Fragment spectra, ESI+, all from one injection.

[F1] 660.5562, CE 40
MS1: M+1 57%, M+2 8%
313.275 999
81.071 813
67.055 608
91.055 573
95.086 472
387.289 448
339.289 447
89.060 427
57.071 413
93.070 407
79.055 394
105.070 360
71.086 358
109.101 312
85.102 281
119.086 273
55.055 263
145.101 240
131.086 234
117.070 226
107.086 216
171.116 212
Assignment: Tentative composition C41H74NO5+. Eluted at 11.6 min.
Assigned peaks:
m/z 55.055 C4H7+
m/z 57.071 C4H9+
m/z 67.055 C5H7+
m/z 71.086 C5H11+
m/z 79.055 C6H7+
m/z 81.071 C6H9+
m/z 85.102 C6H13+
m/z 91.055 C7H7+
m/z 93.070 C7H9+
m/z 95.086 C7H11+
m/z 105.070 C8H9+
m/z 107.086 C8H11+
m/z 109.101 C8H13+
m/z 117.070 C9H9+
m/z 119.086 C9H11+
m/z 131.086 C10H11+
m/z 145.101 C11H13+
m/z 313.275 C19H37O3+
m/z 339.289 C21H39O3+
m/z 387.289 C25H39O3+

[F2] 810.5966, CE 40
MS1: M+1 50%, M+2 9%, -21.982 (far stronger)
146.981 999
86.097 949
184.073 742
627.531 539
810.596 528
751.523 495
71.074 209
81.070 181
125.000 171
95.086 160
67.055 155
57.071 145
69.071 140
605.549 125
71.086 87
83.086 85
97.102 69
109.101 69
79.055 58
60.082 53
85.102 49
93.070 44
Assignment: Lipid PC 36:1 (C44H86NO8P, [M+Na]+); chains and positions are not fixed. This ion alone may not settle the call. Eluted at 11.8 min.
Assigned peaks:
m/z 57.071 C4H9+
m/z 60.082 C3H10N+
m/z 67.055 C5H7+
m/z 69.071 C5H9+
m/z 71.086 C5H11+
m/z 79.055 C6H7+
m/z 81.070 C6H9+
m/z 83.086 C6H11+
m/z 85.102 C6H13+
m/z 86.097 C5H12N+
m/z 93.070 C7H9+
m/z 95.086 C7H11+
m/z 97.102 C7H13+
m/z 109.101 C8H13+
m/z 146.981 C2H5NaO4P+
m/z 751.523 C41H77NaO8P+ loss of C3H9N
m/z 810.596 C44H86NNaO8P+ precursor

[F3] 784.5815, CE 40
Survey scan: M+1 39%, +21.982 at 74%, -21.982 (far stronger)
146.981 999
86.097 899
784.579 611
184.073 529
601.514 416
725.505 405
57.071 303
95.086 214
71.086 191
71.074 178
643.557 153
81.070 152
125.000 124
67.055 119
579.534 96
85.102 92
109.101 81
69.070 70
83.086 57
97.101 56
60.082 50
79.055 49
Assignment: The ion is best explained as C42H84NNaO8P+. Eluted at 11.4 min.
Assigned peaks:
m/z 57.071 C4H9+
m/z 60.082 C3H10N+
m/z 67.055 C5H7+
m/z 69.070 C5H9+
m/z 71.086 C5H11+
m/z 79.055 C6H7+
m/z 81.070 C6H9+
m/z 83.086 C6H11+
m/z 85.102 C6H13+
m/z 86.097 C5H12N+
m/z 95.086 C7H11+
m/z 97.101 C7H13+
m/z 109.101 C8H13+
m/z 146.981 C2H5NaO4P+
m/z 784.579 C42H84NNaO8P+ precursor

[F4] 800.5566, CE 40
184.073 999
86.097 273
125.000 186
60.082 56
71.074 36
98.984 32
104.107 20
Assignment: Ion formula C45H80NNaO7P+; adduct and structure open. Likely class: Glycerophospholipids. This ion alone may not settle the call. Eluted at 11.2 min.
Assigned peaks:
m/z 60.082 C3H10N+
m/z 86.097 C5H12N+

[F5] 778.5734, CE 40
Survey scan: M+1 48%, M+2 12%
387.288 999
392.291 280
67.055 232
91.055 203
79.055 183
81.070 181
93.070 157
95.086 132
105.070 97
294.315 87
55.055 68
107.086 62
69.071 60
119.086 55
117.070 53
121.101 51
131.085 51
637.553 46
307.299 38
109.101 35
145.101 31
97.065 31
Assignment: Ion formula C45H81NO7P+; adduct and structure open. Likely class: Glycerophospholipids. Eluted at 11.4 min.
Assigned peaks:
m/z 55.055 C4H7+
m/z 67.055 C5H7+
m/z 69.071 C5H9+
m/z 79.055 C6H7+
m/z 81.070 C6H9+
m/z 91.055 C7H7+
m/z 93.070 C7H9+
m/z 95.086 C7H11+
m/z 105.070 C8H9+
m/z 107.086 C8H11+
m/z 117.070 C9H9+
m/z 119.086 C9H11+
m/z 121.101 C9H13+
m/z 131.085 C10H11+
m/z 294.315 C20H40N+
m/z 387.288 C25H39O3+
m/z 392.291 C24H40O4+•

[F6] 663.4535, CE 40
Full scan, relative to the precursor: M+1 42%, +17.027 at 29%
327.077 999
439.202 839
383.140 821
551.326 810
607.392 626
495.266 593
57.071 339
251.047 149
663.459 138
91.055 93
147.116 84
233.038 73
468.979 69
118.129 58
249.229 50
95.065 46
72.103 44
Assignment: Unassigned. Eluted at 11.9 min.

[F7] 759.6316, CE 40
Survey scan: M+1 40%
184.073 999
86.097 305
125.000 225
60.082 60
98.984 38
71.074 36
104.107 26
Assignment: Lipid SM 38:1;O2 (C43H87N2O6P, [M+H]+); chains and positions are not fixed. Eluted at 11.3 min.
Assigned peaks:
m/z 60.082 C3H10N+
m/z 86.097 C5H12N+
m/z 125.000 C2H6O4P+
m/z 184.073 C5H15NO4P+

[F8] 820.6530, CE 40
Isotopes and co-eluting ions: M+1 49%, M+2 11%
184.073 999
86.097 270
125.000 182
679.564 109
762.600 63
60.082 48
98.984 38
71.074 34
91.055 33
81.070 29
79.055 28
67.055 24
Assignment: Not annotated. Eluted at 11.4 min.

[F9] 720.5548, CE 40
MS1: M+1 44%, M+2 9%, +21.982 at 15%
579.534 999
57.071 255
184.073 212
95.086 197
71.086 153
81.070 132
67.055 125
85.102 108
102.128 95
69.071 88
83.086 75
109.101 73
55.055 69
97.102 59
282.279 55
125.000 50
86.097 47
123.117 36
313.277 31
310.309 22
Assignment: Ion formula C39H79NO8P+; adduct and structure open. Likely class: Glycerophospholipids. Eluted at 12.4 min.
Assigned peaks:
m/z 55.055 C4H7+
m/z 57.071 C4H9+
m/z 67.055 C5H7+
m/z 69.071 C5H9+
m/z 71.086 C5H11+
m/z 81.070 C6H9+
m/z 83.086 C6H11+
m/z 85.102 C6H13+
m/z 86.097 C5H12N+
m/z 95.086 C7H11+
m/z 97.102 C7H13+
m/z 102.128 C6H16N+
m/z 109.101 C8H13+
m/z 125.000 C2H6O4P+
m/z 184.073 C5H15NO4P+
m/z 282.279 C18H36NO+
m/z 579.534 C37H71O4+

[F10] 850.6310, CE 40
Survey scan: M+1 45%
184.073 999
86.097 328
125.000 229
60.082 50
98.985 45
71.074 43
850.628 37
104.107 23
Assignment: Ion formula C49H89NO8P+; adduct and structure open. Likely class: Glycerophospholipids. Eluted at 11.7 min.
Assigned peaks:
m/z 60.082 C3H10N+
m/z 86.097 C5H12N+
m/z 98.985 H4O4P+
m/z 125.000 C2H6O4P+
m/z 184.073 C5H15NO4P+
m/z 850.628 C49H89NO8P+ precursor

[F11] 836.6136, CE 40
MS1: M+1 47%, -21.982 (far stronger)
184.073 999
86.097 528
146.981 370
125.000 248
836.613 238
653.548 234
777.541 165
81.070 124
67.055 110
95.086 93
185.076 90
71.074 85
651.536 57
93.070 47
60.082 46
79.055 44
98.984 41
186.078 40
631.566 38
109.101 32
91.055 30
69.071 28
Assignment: Ion formula C46H88NNaO8P+; adduct and structure open. Likely class: Glycerophospholipids. This ion alone may not settle the call. Eluted at 12.4 min.
Assigned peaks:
m/z 60.082 C3H10N+
m/z 67.055 C5H7+
m/z 79.055 C6H7+
m/z 81.070 C6H9+
m/z 86.097 C5H12N+
m/z 93.070 C7H9+
m/z 95.086 C7H11+
m/z 146.981 C2H5NaO4P+
m/z 777.541 C43H79NaO8P+ loss of C3H9N
m/z 836.613 C46H88NNaO8P+ precursor

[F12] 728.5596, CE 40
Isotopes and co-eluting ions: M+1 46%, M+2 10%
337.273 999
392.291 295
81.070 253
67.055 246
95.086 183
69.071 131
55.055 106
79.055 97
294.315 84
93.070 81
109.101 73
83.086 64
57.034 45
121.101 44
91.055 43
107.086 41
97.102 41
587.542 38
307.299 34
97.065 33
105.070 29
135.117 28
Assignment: Ion formula C41H79NO7P+; adduct and structure open. Likely class: Glycerophospholipids. Eluted at 11.7 min.
Assigned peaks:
m/z 55.055 C4H7+
m/z 57.034 C3H5O+
m/z 67.055 C5H7+
m/z 69.071 C5H9+
m/z 79.055 C6H7+
m/z 81.070 C6H9+
m/z 83.086 C6H11+
m/z 91.055 C7H7+
m/z 93.070 C7H9+
m/z 95.086 C7H11+
m/z 97.102 C7H13+
m/z 107.086 C8H11+
m/z 109.101 C8H13+
m/z 121.101 C9H13+
m/z 294.315 C20H40N+
m/z 337.273 C21H37O3+
m/z 392.291 C20H43NO4P+

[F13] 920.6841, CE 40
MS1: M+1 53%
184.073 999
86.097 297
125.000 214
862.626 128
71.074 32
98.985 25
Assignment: No annotation. Eluted at 11.2 min.

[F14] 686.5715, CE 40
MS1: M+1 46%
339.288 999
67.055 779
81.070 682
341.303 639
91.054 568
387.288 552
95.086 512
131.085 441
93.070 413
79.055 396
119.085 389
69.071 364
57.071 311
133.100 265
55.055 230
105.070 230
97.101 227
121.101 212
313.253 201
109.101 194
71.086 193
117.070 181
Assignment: Tentative composition C43H76NO5+. Eluted at 11.9 min.
Assigned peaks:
m/z 55.055 C4H7+
m/z 57.071 C4H9+
m/z 67.055 C5H7+
m/z 69.071 C5H9+
m/z 71.086 C5H11+
m/z 79.055 C6H7+
m/z 81.070 C6H9+
m/z 91.054 C7H7+
m/z 93.070 C7H9+
m/z 95.086 C7H11+
m/z 97.101 C7H13+
m/z 105.070 C8H9+
m/z 109.101 C8H13+
m/z 117.070 C9H9+
m/z 119.085 C9H11+
m/z 121.101 C9H13+
m/z 131.085 C10H11+
m/z 313.253 C22H33O+
m/z 339.288 C21H39O3+
m/z 387.288 C25H39O3+

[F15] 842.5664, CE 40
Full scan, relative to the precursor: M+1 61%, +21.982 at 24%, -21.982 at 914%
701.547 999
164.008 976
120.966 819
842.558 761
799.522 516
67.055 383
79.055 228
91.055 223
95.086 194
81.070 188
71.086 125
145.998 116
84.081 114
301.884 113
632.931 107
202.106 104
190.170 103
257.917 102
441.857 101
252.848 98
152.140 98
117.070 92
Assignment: PE 44:9, C49H80NO8P, [M+H]+; phosphatidylethanolamine by its class-specific fragments. Only the total of carbons and double bonds is known. Eluted at 12.0 min.
Assigned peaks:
m/z 67.055 C5H7+
m/z 71.086 C5H11+
m/z 79.055 C6H7+
m/z 81.070 C6H9+
m/z 84.081 C5H10N+
m/z 91.055 C7H7+
m/z 95.086 C7H11+
m/z 117.070 C9H9+
m/z 799.522 C46H74NO8P+•

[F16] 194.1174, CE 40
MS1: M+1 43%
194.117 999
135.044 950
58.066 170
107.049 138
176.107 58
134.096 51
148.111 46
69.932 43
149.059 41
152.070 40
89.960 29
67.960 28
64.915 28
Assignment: No confident match or formula. Eluted at 12.1 min.

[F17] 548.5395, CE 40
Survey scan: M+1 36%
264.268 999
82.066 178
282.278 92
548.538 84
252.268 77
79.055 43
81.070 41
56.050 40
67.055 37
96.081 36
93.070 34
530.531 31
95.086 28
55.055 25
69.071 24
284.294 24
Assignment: Head-group and chain ions give ceramide: Cer 18:1;O2/18:0, C36H71NO3, [M+H-H2O]+. Double-bond positions are not determined. Eluted at 11.9 min.
Assigned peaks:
m/z 79.055 C6H7+
m/z 81.070 C6H9+
m/z 82.066 C5H8N+
m/z 252.268 C17H34N+
m/z 264.268 C18H34N+
m/z 282.278 C18H36NO+
m/z 548.538 C36H70NO2+ precursor

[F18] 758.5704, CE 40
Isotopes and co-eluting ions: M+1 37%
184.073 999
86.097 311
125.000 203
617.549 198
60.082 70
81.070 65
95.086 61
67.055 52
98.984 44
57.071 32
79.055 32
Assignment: Ion formula C42H81NO8P+; adduct and structure open. Likely class: Glycerophospholipids. Eluted at 11.6 min.
Assigned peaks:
m/z 60.082 C3H10N+
m/z 67.055 C5H7+
m/z 81.070 C6H9+
m/z 86.097 C5H12N+
m/z 95.086 C7H11+
m/z 98.984 H4O4P+
m/z 125.000 C2H6O4P+
m/z 184.073 C5H15NO4P+
m/z 617.549 C40H73O4+

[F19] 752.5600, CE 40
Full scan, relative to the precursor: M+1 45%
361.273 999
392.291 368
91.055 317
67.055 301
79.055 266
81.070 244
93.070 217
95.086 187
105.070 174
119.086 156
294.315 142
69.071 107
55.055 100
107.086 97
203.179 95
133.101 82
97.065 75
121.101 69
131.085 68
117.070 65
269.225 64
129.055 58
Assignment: Tentative: PE O-38:5 (C43H78NO7P, [M+H]+). Sum composition; the individual chains are not resolved. Eluted at 11.2 min.
Assigned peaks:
m/z 91.055 C7H7+
m/z 93.070 C7H9+
m/z 95.086 C7H11+
m/z 97.065 C6H9O+
m/z 105.070 C8H9+
m/z 107.086 C8H11+
m/z 117.070 C9H9+
m/z 119.086 C9H11+
m/z 121.101 C9H13+
m/z 129.055 C6H9O3+
m/z 131.085 C10H11+
m/z 133.101 C10H13+
m/z 203.179 C15H23+
m/z 294.315 C20H40N+
m/z 361.273 C23H37O3+
m/z 392.291 C24H40O4+•

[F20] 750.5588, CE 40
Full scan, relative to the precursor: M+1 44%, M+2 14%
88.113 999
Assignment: Unassigned. Eluted at 12.0 min.

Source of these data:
Sample origin: Mus musculus
Instrument: Thermo Q Exactive Plus Orbitrap
Method: positive ion mode, reversed phase C18
Treatment: sham surgery (control)
Time: 2 weeks post-surgery
Genotype: Fgf21 floxed control (wild type)
Material: heart
Data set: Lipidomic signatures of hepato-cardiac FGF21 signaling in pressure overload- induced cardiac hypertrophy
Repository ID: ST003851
